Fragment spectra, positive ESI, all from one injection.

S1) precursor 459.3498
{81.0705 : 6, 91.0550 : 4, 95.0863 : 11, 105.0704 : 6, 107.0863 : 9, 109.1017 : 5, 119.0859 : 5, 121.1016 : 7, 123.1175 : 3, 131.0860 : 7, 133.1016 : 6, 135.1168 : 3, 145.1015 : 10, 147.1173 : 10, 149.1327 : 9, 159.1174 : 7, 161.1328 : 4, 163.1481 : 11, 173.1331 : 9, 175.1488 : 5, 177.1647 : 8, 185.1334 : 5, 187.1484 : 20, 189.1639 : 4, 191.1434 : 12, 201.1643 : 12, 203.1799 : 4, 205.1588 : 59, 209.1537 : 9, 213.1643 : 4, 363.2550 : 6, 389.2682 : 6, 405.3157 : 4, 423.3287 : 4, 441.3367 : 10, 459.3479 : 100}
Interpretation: The ion is C29H47O4+. Likely class: Prenol lipids. Eluted at 4.6 min.
Annotated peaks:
- 81.0705 = C6H9+
- 91.0550 = C7H7+
- 95.0863 = C7H11+
- 105.0704 = C8H9+
- 107.0863 = C8H11+
- 109.1017 = C8H13+
- 119.0859 = C9H11+
- 121.1016 = C9H13+
- 123.1175 = C9H15+
- 131.0860 = C10H11+
- 133.1016 = C10H13+
- 135.1168 = C10H15+
- 145.1015 = C11H13+
- 147.1173 = C11H15+
- 149.1327 = C11H17+
- 159.1174 = C12H15+
- 161.1328 = C12H17+
- 163.1481 = C12H19+
- 173.1331 = C13H17+
- 175.1488 = C13H19+
- 177.1647 = C13H21+
- 185.1334 = C14H17+
- 187.1484 = C14H19+
- 189.1639 = C14H21+
- 191.1434 = C13H19O+
- 201.1643 = C15H21+
- 203.1799 = C15H23+
- 205.1588 = C14H21O+
- 209.1537 = C13H21O2+
- 213.1643 = C16H21+
- 363.2550 = C22H35O4+ (loss of C7H12)
- 405.3157 = C29H41O+ (loss of 3 H2O)
- 423.3287 = C29H43O2+ (loss of 2 H2O)
- 441.3367 = C29H45O3+ (loss of H2O)
- 459.3479 = C29H47O4+ precursor

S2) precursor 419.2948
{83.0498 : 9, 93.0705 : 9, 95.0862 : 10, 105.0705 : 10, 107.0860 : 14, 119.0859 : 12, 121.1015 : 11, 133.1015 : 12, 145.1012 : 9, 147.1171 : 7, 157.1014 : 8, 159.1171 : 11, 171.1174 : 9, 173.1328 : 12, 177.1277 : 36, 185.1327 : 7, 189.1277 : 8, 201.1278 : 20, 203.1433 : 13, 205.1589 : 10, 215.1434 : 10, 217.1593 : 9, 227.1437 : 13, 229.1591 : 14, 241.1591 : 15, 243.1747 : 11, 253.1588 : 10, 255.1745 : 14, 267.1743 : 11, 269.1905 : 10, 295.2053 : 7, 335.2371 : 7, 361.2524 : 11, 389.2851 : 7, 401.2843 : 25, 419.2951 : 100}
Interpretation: Ion formula probably C29H39O2+. Eluted at 4.6 min.
Annotated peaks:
- 83.0498 = C5H7O+
- 93.0705 = C7H9+
- 95.0862 = C7H11+
- 105.0705 = C8H9+
- 107.0860 = C8H11+
- 119.0859 = C9H11+
- 121.1015 = C9H13+
- 133.1015 = C10H13+
- 145.1012 = C11H13+
- 147.1171 = C11H15+
- 157.1014 = C12H13+
- 159.1171 = C12H15+
- 171.1174 = C13H15+
- 173.1328 = C13H17+
- 177.1277 = C12H17O+
- 185.1327 = C14H17+
- 189.1277 = C13H17O+
- 201.1278 = C14H17O+
- 203.1433 = C14H19O+
- 205.1589 = C14H21O+
- 215.1434 = C15H19O+
- 217.1593 = C15H21O+
- 227.1437 = C16H19O+ (loss of C13H20O)
- 229.1591 = C16H21O+ (loss of C13H18O)
- 241.1591 = C17H21O+ (loss of C12H18O)
- 243.1747 = C17H23O+ (loss of C12H16O)
- 253.1588 = C18H21O+ (loss of C11H18O)
- 255.1745 = C18H23O+ (loss of C11H16O)
- 267.1743 = C19H23O+ (loss of C10H16O)
- 269.1905 = C19H25O+ (loss of C10H14O)
- 335.2371 = C24H31O+ (loss of C5H8O)
- 389.2851 = C28H37O+ (loss of CH2O)
- 401.2843 = C29H37O+ (loss of H2O)
- 419.2951 = C29H39O2+ precursor

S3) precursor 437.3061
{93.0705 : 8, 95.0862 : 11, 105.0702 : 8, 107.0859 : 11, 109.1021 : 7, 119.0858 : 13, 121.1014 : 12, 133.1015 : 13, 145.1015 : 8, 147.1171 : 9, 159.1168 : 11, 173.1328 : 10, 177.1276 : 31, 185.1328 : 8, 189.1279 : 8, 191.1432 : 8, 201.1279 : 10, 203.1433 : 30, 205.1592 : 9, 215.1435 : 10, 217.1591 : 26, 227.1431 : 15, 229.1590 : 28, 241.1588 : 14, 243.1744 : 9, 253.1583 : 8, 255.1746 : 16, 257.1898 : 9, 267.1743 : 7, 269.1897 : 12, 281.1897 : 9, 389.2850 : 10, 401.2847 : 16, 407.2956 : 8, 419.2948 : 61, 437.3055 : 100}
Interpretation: The ion is C29H41O3+. Eluted at 4.6 min.
Annotated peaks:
- 93.0705 = C7H9+
- 95.0862 = C7H11+
- 105.0702 = C8H9+
- 107.0859 = C8H11+
- 109.1021 = C8H13+
- 119.0858 = C9H11+
- 121.1014 = C9H13+
- 133.1015 = C10H13+
- 145.1015 = C11H13+
- 147.1171 = C11H15+
- 159.1168 = C12H15+
- 173.1328 = C13H17+
- 177.1276 = C12H17O+
- 185.1328 = C14H17+
- 189.1279 = C13H17O+
- 191.1432 = C13H19O+
- 201.1279 = C14H17O+
- 203.1433 = C14H19O+
- 205.1592 = C14H21O+
- 215.1435 = C15H19O+
- 217.1591 = C15H21O+
- 227.1431 = C16H19O+
- 229.1590 = C16H21O+
- 241.1588 = C17H21O+ (loss of C12H20O2)
- 243.1744 = C17H23O+ (loss of C12H18O2)
- 255.1746 = C18H23O+ (loss of C11H18O2)
- 389.2850 = C28H37O+ (loss of CH4O2)
- 401.2847 = C29H37O+ (loss of 2 H2O)
- 407.2956 = C28H39O2+ (loss of CH2O)
- 419.2948 = C29H39O2+ (loss of H2O)
- 437.3055 = C29H41O3+ precursor

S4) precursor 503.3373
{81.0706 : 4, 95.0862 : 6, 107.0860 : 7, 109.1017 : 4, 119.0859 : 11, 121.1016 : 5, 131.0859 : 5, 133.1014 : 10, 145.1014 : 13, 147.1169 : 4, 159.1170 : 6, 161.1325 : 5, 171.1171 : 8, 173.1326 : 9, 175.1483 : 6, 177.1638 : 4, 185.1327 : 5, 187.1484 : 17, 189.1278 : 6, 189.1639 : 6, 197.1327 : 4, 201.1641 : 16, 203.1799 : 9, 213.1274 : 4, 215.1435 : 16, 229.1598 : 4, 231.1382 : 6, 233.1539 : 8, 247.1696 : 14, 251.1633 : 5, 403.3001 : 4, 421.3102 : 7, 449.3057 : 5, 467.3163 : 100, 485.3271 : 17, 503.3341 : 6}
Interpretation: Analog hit: Arjungenin | CC1(C)CCC2(C(=O)O)CCC3(C)C(=CCC4C5(C)CC(O)C(O)C(C)(CO)C5CCC43C)C2C1O | [M+H-H2O]+ | delta +15.9949 | +O. Ion formula C30H47O6+. The link is tentative. Eluted at 4.7 min.
Annotated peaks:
- 95.0862 = C7H11+
- 109.1017 = C8H13+
- 119.0859 = C9H11+
- 121.1016 = C9H13+
- 131.0859 = C10H11+
- 133.1014 = C10H13+
- 145.1014 = C11H13+
- 147.1169 = C11H15+
- 159.1170 = C12H15+
- 161.1325 = C12H17+
- 171.1171 = C13H15+
- 173.1326 = C13H17+
- 175.1483 = C13H19+
- 185.1327 = C14H17+
- 187.1484 = C14H19+
- 189.1278 = C13H17O+
- 189.1639 = C14H21+
- 197.1327 = C15H17+
- 201.1641 = C15H21+
- 213.1274 = C15H17O+
- 215.1435 = C15H19O+
- 229.1598 = C16H21O+
- 233.1539 = C15H21O2+
- 421.3102 = C29H41O2+ (loss of CH6O4)
- 449.3057 = C30H41O3+ (loss of 3 H2O)
- 467.3163 = C30H43O4+ (loss of 2 H2O)
- 485.3271 = C30H45O5+ (loss of H2O)
- 503.3341 = C30H47O6+ precursor

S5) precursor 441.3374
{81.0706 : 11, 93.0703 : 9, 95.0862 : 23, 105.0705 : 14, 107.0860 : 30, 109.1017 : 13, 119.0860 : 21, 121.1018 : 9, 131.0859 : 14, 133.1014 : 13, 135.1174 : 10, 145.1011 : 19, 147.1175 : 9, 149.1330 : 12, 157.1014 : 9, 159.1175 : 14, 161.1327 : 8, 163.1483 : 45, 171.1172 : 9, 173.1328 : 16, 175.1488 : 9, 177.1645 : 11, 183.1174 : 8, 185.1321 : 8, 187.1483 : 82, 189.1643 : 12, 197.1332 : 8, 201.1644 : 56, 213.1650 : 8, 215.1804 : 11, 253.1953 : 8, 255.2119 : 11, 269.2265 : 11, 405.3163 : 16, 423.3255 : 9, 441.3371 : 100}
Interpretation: The ion is C29H45O3+. Eluted at 5.0 min.
Annotated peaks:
- 81.0706 = C6H9+
- 93.0703 = C7H9+
- 95.0862 = C7H11+
- 105.0705 = C8H9+
- 107.0860 = C8H11+
- 109.1017 = C8H13+
- 119.0860 = C9H11+
- 121.1018 = C9H13+
- 131.0859 = C10H11+
- 133.1014 = C10H13+
- 135.1174 = C10H15+
- 145.1011 = C11H13+
- 147.1175 = C11H15+
- 149.1330 = C11H17+
- 157.1014 = C12H13+
- 159.1175 = C12H15+
- 161.1327 = C12H17+
- 163.1483 = C12H19+
- 171.1172 = C13H15+
- 173.1328 = C13H17+
- 175.1488 = C13H19+
- 177.1645 = C13H21+
- 183.1174 = C14H15+
- 187.1483 = C14H19+
- 189.1643 = C14H21+
- 197.1332 = C15H17+
- 201.1644 = C15H21+
- 213.1650 = C16H21+
- 215.1804 = C16H23+
- 253.1953 = C19H25+ (loss of C10H20O3)
- 255.2119 = C19H27+ (loss of C10H18O3)
- 269.2265 = C20H29+ (loss of C9H16O3)
- 405.3163 = C29H41O+ (loss of 2 H2O)
- 441.3371 = C29H45O3+ precursor

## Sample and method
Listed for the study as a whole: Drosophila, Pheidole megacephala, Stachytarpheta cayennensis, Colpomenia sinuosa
Mass spectrometer: Q Exactive
Method: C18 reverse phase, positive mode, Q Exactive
Extract: methanol-water (7:3)
Latitude and longitude as deposited: 21.63 N, 158.04 W
Title: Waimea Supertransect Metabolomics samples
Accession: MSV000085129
